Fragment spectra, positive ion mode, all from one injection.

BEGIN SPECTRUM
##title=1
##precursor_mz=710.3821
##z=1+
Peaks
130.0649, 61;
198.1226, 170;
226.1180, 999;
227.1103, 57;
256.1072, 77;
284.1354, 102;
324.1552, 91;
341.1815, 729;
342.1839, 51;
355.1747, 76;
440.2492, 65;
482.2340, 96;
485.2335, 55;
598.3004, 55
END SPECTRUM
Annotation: Best formula C40H48FN7O4 as [M+H]+; not identified further. It comes off at 204 s.
Peak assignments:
598.3004 C38H37FN5O+
440.2492 C29H31FN3+
341.1815 C13H23N7O4+•
324.1552 C16H18N7O+
284.1354 C11H18N5O4+
256.1072 C14H14N3O2+
130.0649 C9H8N+

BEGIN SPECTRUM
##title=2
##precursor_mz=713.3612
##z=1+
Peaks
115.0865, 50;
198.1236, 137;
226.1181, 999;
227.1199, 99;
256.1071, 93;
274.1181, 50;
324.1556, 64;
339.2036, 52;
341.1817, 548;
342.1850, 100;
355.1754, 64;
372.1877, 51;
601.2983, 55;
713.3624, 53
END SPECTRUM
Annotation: Ion C34H49N8O9+, likely [M+H]+ of C34H48N8O9; structure open. Class: Polypeptides. It comes off at 205 s.
Peak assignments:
713.3624 C34H49N8O9+ (precursor)
601.2983 C29H41N6O8+
372.1877 C15H26N5O6+
274.1181 C14H16N3O3+
256.1071 C14H14N3O2+
198.1236 C9H16N3O2+
115.0865 C5H11N2O+

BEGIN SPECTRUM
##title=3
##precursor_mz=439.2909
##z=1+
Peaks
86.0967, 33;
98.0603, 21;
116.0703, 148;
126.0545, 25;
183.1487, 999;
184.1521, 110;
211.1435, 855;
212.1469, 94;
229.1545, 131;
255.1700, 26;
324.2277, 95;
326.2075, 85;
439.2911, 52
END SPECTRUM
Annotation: Ion C22H39N4O5+, likely [M+H]+ of C22H38N4O5; structure open. Class: Polypeptides. It comes off at 206 s.
Candidates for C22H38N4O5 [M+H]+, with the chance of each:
CC(C)CC(N)C(=O)N1CCCC1C(=O)NC(CC(C)C)C(=O)N1CCCC1C(=O)O (in silico) 7%
CCC(C)C(N)C(=O)N1CCCC1C(=O)NC(CC(C)C)C(=O)N1CCCC1C(=O)O (in silico) 4%
CCC(C)C(NC(=O)C1CCCN1C(=O)C(N)CC(C)C)C(=O)N1CCCC1C(=O)O (in silico) 3%
not listed 86%
Peak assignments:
439.2911 C22H39N4O5+ (precursor)
326.2075 C16H28N3O4+
324.2277 C17H30N3O3+
229.1545 C11H21N2O3+
211.1435 C11H19N2O2+
183.1487 C10H19N2O+
116.0703 C5H10NO2+

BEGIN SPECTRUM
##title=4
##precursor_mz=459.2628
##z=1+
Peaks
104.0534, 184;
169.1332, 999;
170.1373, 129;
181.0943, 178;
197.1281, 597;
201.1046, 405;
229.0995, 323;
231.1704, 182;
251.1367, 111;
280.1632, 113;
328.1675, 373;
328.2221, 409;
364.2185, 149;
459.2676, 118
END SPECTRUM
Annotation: Ion C21H39N4O5S+, likely [M+H]+ of C21H38N4O5S; structure open. Class: Carboxylic acids and derivatives. It comes off at 208 s.
Candidates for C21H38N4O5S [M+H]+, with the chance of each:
CSCCC(N)C(=O)N1CCCC1C(=O)NC(C(=O)NC(CC(C)C)C(=O)O)C(C)C (in silico) 14%
CCC(C)C(NC(=O)C(NC(=O)C1CCCN1C(=O)C(N)CCSC)C(C)C)C(=O)O (in silico) 9%
not listed 77%
Peak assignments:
459.2676 C21H39N4O5S+ (precursor)
364.2185 C20H32N2O2S+•
328.2221 C16H30N3O4+
328.1675 C15H26N3O3S+
231.1704 C11H23N2O3+
229.0995 C10H17N2O2S+
197.1281 C10H17N2O2+
169.1332 C9H17N2O+
104.0534 C4H10NS+

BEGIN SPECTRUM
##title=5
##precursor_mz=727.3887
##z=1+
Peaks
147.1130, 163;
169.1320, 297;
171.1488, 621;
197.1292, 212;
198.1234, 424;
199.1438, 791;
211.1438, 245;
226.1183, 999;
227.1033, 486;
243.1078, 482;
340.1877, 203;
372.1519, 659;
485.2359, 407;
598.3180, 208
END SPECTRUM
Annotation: Formula only (level 4): C40H48F2N8O3, [M+H]+. It comes off at 218 s.
Peak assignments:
227.1033 C11H11N6+
199.1438 C10H19N2O2+
198.1234 C9H16N3O2+
171.1488 C9H19N2O+
147.1130 C6H15N2O2+

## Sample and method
Organism or sample type: Homo sapiens
Instrument: maXis
Material: breast milk
Method: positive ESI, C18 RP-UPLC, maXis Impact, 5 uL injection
Extract: methanol-water (4:1)
Clinical group: healthy
Tags: breast milk, GNPS, SEED CMI
